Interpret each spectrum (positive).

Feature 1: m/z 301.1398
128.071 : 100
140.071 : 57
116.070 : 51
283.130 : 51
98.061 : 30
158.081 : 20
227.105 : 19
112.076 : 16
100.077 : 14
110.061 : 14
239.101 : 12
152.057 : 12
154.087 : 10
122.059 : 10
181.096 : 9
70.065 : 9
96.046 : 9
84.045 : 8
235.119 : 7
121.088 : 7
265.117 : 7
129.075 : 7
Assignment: C13H21N2O6+; most likely C13H20N2O6 as [M+H]+. No structure assigned. RT 30 s.
Annotated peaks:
70.065 C4H8N+
84.045 C4H6NO+
98.061 C5H8NO+
100.077 C5H10NO+
110.061 C6H8NO+
112.076 C6H10NO+
116.070 C5H10NO2+
128.071 C6H10NO2+
140.071 C7H10NO2+
152.057 C4H10NO5+
154.087 C8H12NO2+
158.081 C7H12NO3+
235.119 C10H19O6+ (loss of C3H2N2)
283.130 C13H19N2O5+ (loss of H2O)

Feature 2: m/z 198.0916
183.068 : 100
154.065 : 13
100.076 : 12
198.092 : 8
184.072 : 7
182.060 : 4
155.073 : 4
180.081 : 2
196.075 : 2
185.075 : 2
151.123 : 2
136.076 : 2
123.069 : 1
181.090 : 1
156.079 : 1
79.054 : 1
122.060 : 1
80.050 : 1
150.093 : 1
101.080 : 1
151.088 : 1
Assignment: Ion formula probably C13H12NO+. RT 30 s.
Annotated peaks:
154.065 C11H8N+ (loss of C2H4O)
182.060 C12H8NO+ (loss of CH4)
183.068 C12H9NO+•
198.092 C13H12NO+ precursor

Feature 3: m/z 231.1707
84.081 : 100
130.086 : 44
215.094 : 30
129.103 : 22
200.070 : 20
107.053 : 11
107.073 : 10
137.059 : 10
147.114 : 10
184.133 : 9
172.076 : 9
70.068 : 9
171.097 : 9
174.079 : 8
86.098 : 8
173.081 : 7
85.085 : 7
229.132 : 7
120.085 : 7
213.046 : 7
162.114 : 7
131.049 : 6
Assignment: C11H23N2O3+; most likely C11H22N2O3 as [M+H]+. No structure assigned. Class: Carboxylic acids and derivatives. RT 31 s.
Annotated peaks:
84.081 C5H10N+
107.073 C7H9N+•
129.103 C6H13N2O+
130.086 C6H12NO2+
184.133 C10H18NO2+ (loss of CH5NO)
Possible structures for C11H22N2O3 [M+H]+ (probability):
Lys-C5:0, CCCCC(=O)NC(CCCCN)C(=O)O (in silico) (0.12)
6-amino-2-(2-methylbutanoylamino)hexanoic acid, CCC(C)C(=O)NC(CCCCN)C(=O)O (0.05)
6-amino-2-(3-methylbutanoylamino)hexanoic acid, CC(C)CC(=O)NC(CCCCN)C(=O)O (0.04)
none of these (0.79)

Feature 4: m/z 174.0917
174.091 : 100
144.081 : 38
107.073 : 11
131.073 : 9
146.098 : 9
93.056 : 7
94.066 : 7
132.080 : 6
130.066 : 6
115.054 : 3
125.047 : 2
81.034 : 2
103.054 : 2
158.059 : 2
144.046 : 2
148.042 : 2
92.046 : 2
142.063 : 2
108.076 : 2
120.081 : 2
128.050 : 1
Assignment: Composition C11H12NO+; not identified further. RT 40 s.
Annotated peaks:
81.034 C5H5O+ (loss of C6H7N)
94.066 C6H8N+ (loss of C5H4O)
103.054 C8H7+ (loss of C3H5NO)
107.073 C7H9N+•
115.054 C9H7+ (loss of C2H5NO)
120.081 C8H10N+ (loss of C3H2O)
130.066 C9H8N+ (loss of C2H4O)
131.073 C9H9N+•
132.080 C9H10N+ (loss of C2H2O)
144.046 C9H6NO+ (loss of C2H6)
144.081 C10H10N+ (loss of CH2O)
174.091 C11H12NO+ precursor

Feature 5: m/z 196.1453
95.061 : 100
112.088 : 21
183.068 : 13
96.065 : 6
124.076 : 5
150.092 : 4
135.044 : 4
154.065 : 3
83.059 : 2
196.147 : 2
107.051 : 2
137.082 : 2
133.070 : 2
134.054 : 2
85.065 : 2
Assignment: C10H18N3O+; most likely C10H17N3O as [M+H]+. No structure assigned. RT 41 s.
Annotated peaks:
95.061 C5H7N2+
112.088 C5H10N3+ (loss of C5H8O)
124.076 C7H10NO+ (loss of C3H8N2)
150.092 C9H12NO+ (loss of CH6N2)
196.147 C10H18N3O+ precursor

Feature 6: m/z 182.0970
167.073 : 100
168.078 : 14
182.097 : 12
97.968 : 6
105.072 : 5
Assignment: C13H12N+; most likely C13H11N as [M+H]+. No structure assigned. RT 88 s.
Annotated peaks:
167.073 C12H9N+•
182.097 C13H12N+ precursor

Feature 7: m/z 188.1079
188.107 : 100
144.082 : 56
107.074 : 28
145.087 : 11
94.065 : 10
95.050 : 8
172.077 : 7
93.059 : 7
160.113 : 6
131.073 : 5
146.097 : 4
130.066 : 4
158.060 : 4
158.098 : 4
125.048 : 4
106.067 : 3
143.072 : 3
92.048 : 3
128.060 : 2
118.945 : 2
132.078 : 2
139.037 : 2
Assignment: Composition C12H14NO+; not identified further. Class: Pyridines and derivatives. RT 92 s.
Annotated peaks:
93.059 C6H7N+•
94.065 C6H8N+ (loss of C6H6O)
95.050 C6H7O+ (loss of C6H7N)
107.074 C7H9N+•
130.066 C9H8N+ (loss of C3H6O)
144.082 C10H10N+ (loss of C2H4O)
146.097 C10H12N+ (loss of C2H2O)
158.060 C10H8NO+ (loss of C2H6)
158.098 C11H12N+ (loss of CH2O)
160.113 C11H14N+ (loss of CO)
172.077 C11H10NO+ (loss of CH4)
188.107 C12H14NO+ precursor

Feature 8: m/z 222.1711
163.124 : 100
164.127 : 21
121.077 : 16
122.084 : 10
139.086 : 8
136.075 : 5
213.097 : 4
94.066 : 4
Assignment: C11H20N5+; most likely C11H19N5 as [M+H]+. No structure assigned. Class: Diazines. RT 108 s.
Annotated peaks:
94.066 C6H8N+
121.077 C7H9N2+
163.124 C10H15N2+ (loss of CH5N3)

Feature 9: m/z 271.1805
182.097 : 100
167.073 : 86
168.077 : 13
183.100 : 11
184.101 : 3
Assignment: [M+H]+, C17H22N2O, CC(OCCN(C)C)(c1ccccc1)c1ccccn1, Doxylamine [level 2] Isomers are not excluded. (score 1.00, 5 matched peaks). RT 125 s.
Annotated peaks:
167.073 C12H9N+•
182.097 C13H12N+ (piece *C(C)(c1ccccc1)c1ccccn1)

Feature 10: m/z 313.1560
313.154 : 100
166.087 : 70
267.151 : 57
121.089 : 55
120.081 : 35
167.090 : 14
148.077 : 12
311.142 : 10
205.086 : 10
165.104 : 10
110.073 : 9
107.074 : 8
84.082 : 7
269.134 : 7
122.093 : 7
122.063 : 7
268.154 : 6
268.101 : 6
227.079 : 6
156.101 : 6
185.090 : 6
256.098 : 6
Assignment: C18H21N2O3+; most likely C18H20N2O3 as [M+H]+. No structure assigned. RT 165 s.
Annotated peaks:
84.082 C5H10N+
107.074 C7H9N+•
120.081 C8H10N+
121.089 C8H11N+•
148.077 C9H10NO+
166.087 C9H12NO2+
205.086 C12H13O3+
256.098 C15H14NO3+ (loss of C3H7N)
267.151 C17H19N2O+ (loss of CH2O2)
313.154 C18H21N2O3+ precursor
Possible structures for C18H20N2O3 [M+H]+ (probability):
Phe-Phe, NC(Cc1ccccc1)C(=O)NC(Cc1ccccc1)C(=O)O (0.28)
Cc1ccc(NC(=O)NC(Cc2ccccc2)C(=O)O)cc1C (0.09)
Cc1cccc(NC(=O)NC(Cc2ccccc2)C(=O)O)c1C (0.05)
none of these (0.58)

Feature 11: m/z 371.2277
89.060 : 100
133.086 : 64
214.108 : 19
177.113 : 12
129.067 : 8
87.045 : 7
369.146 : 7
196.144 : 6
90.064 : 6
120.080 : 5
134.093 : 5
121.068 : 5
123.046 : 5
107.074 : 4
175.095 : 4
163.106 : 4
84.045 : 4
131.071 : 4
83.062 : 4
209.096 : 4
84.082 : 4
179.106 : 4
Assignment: Composition C16H35O9+; not identified further. RT 168 s.
Annotated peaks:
87.045 C4H7O2+
89.060 C4H9O2+
133.086 C6H13O3+
177.113 C8H17O4+

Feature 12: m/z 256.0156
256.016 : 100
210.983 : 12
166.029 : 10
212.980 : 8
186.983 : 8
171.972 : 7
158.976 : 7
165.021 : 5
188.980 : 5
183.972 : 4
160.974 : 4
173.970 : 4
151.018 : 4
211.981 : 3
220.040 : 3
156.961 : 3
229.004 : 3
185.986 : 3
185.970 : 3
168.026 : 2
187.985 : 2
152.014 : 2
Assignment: Level 2: lamotrigine | C9H7Cl2N5 | [M+H]+ | Nc1nnc(-c2cccc(Cl)c2Cl)c(N)n1 No standard was run, so an isomer is possible. RT 174 s.
Annotated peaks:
152.014 C7H5ClN2+•
165.021 C8H6ClN2+ (loss of CH2ClN3)
166.029 C8H7ClN2+•
171.972 C7H4Cl2N+ (loss of C2H4N4)
186.983 C7H5Cl2N2+ (loss of C2H3N3)
220.040 C9H7ClN5+ (loss of HCl)
229.004 C8H7Cl2N4+ (loss of HCN)
256.016 C9H8Cl2N5+ precursor

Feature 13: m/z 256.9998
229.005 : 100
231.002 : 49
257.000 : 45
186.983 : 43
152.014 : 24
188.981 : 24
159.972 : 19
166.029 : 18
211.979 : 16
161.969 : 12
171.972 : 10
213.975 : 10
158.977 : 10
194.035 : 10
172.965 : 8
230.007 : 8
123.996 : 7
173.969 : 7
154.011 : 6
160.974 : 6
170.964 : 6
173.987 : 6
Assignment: C9H7Cl2N4O+; most likely C9H6Cl2N4O as [M+H]+. No structure assigned. RT 200 s.
Annotated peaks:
123.996 C6H3ClN+
152.014 C7H5ClN2+•
158.977 C7H5Cl2+ (loss of C2H2N4O)
159.972 C6H4Cl2N+ (loss of C3H3N3O)
166.029 C8H7ClN2+•
171.972 C7H4Cl2N+ (loss of C2H3N3O)
186.983 C7H5Cl2N2+ (loss of C2H2N2O)
211.979 C8H4Cl2N3+ (loss of CH3NO)
229.005 C8H7Cl2N4+ (loss of CO)
257.000 C9H7Cl2N4O+ precursor
Possible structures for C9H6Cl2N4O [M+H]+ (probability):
3-amino-6-(2,3-dichlorophenyl)-4H-1,2,4-triazin-5-one, Nc1nnc(-c2cccc(Cl)c2Cl)c(=O)[nH]1 (0.48)
none of these (0.52)

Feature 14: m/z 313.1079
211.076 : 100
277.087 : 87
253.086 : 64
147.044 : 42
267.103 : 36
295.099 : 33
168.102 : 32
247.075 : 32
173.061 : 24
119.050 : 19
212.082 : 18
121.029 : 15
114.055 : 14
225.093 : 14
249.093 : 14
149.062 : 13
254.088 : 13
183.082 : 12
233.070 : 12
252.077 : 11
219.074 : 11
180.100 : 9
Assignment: Composition C18H17O5+; not identified further. RT 206 s.
Annotated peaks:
119.050 C8H7O+
121.029 C7H5O2+
147.044 C9H7O2+
173.061 C11H9O2+
183.082 C13H11O+
211.076 C14H11O2+
225.093 C15H13O2+ (loss of C3H4O3)
247.075 C17H11O2+ (loss of CH6O3)
249.093 C17H13O2+ (loss of CH2O2 + H2O)
253.086 C16H13O3+ (loss of C2H4O2)
267.103 C17H15O3+ (loss of CH2O2)
277.087 C18H13O3+ (loss of 2 H2O)
295.099 C18H15O4+ (loss of H2O)

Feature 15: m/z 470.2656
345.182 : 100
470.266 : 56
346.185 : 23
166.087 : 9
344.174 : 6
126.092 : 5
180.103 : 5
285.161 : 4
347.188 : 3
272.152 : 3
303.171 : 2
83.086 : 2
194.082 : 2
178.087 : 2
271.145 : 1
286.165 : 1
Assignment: Composition C26H36N3O5+; not identified further. May be an in-source fragment. RT 234 s.
Annotated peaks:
126.092 C7H12NO+
166.087 C9H12NO2+
180.103 C10H14NO2+
285.161 C17H21N2O2+
345.182 C19H25N2O4+
470.266 C26H36N3O5+ precursor

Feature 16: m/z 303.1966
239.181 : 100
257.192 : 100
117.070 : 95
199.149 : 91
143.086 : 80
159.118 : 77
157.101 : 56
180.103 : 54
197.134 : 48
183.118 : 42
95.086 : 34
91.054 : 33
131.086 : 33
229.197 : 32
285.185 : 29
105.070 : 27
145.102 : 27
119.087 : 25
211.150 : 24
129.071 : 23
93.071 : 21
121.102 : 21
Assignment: Composition C19H27O3+; not identified further. RT 249 s.
Annotated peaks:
91.054 C7H7+
93.071 C7H9+
95.086 C7H11+
105.070 C8H9+
117.070 C9H9+
121.102 C9H13+
129.071 C10H9+
131.086 C10H11+
143.086 C11H11+
145.102 C11H13+
157.101 C12H13+
183.118 C14H15+
197.134 C15H17+
199.149 C15H19+
239.181 C18H23+ (loss of CH2O2 + H2O)
257.192 C18H25O+ (loss of CH2O2)
285.185 C19H25O2+ (loss of H2O)

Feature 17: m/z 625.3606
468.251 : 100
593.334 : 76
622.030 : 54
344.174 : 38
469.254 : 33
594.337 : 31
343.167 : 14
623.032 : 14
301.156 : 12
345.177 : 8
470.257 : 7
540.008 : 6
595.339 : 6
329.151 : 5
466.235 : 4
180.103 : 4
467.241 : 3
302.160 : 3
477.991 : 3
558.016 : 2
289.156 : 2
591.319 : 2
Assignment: C34H49N4O7+; most likely C34H48N4O7 as [M+H]+. No structure assigned. RT 250 s.
Annotated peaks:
301.156 C17H21N2O3+
329.151 C18H21N2O4+
343.167 C19H23N2O4+
344.174 C19H24N2O4+•
466.235 C26H32N3O5+
468.251 C26H34N3O5+
593.334 C33H45N4O6+ (loss of CH4O)

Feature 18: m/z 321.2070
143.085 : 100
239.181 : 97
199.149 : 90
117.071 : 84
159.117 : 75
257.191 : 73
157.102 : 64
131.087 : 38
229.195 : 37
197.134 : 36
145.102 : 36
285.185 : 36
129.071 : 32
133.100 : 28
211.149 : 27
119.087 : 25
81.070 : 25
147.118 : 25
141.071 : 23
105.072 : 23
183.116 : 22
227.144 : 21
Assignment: C19H29O4+; most likely C19H28O4 as [M+H]+. No structure assigned. RT 250 s.
Annotated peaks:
81.070 C6H9+
117.071 C9H9+
129.071 C10H9+
131.087 C10H11+
141.071 C11H9+
143.085 C11H11+
145.102 C11H13+
147.118 C11H15+
157.102 C12H13+
159.117 C12H15+
199.149 C15H19+
211.149 C16H19+
227.144 C16H19O+ (loss of C3H10O3)
229.195 C17H25+ (loss of C2H4O4)
239.181 C18H23+ (loss of CH6O4)
257.191 C18H25O+ (loss of CH2O2 + H2O)
285.185 C19H25O2+ (loss of 2 H2O)

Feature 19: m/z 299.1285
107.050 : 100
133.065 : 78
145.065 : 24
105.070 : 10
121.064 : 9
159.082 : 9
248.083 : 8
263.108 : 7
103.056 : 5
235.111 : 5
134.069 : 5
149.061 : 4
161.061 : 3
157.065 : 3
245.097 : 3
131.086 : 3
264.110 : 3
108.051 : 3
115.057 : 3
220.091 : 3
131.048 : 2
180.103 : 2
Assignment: Enterolactone, C18H18O4, [M+H]+, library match (level 2). SMILES O=C1OCC(Cc2cccc(O)c2)C1Cc1cccc(O)c1 Isomers are not excluded. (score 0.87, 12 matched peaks). RT 263 s.
Annotated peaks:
105.070 C8H9+
107.050 C7H7O+ (piece *Cc1cccc(O)c1)
133.065 C9H9O+
145.065 C10H9O+
149.061 C9H9O2+
245.097 C18H13O+ (loss of 3 H2O)
263.108 C18H15O2+ (loss of 2 H2O)

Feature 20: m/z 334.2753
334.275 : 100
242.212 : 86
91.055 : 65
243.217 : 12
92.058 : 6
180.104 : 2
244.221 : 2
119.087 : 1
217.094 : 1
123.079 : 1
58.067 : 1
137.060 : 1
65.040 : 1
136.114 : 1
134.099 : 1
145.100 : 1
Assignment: C21H36NO2+; most likely C21H36NO2 as [M]+. No structure assigned. RT 274 s.
Annotated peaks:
91.055 C7H7+
242.212 C14H28NO2+ (loss of C7H8)
334.275 C21H36NO2+ precursor
Possible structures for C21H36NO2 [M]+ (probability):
C[N+](C)(CCCCCCCCCCCC(=O)O)Cc1ccccc1 (in silico) (0.15)
benzyl-(2-decoxy-2-oxoethyl)-dimethylazanium, CCCCCCCCCCOC(=O)C[N+](C)(C)Cc1ccccc1 (0.05)
none of these (0.80)

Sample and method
Organism: Homo sapiens
Instrument: maXis
Preparation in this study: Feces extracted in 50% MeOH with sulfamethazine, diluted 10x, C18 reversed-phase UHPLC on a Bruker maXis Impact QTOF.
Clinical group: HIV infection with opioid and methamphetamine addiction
Method: C18 RP-UHPLC, Bruker maXis Impact
Extract: 50% methanol
Treatment: no buffer
Material: feces
Data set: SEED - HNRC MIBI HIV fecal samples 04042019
